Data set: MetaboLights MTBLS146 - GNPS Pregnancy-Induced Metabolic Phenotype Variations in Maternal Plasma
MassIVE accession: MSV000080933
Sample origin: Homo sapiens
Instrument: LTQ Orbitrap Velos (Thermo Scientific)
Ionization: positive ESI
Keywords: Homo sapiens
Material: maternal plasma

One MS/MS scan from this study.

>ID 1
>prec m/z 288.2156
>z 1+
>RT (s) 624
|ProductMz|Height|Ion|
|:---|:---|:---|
|85.0378|0.39||
|127.1111|0.18|C8H15O+|
|144.0979|0.02||
|229.1456|1.00|C12H21O4+ (loss of C3H9N)|
|270.2264|0.02||
Call: Composition C15H30NO4+; not identified further. Class: Fatty Acyls.
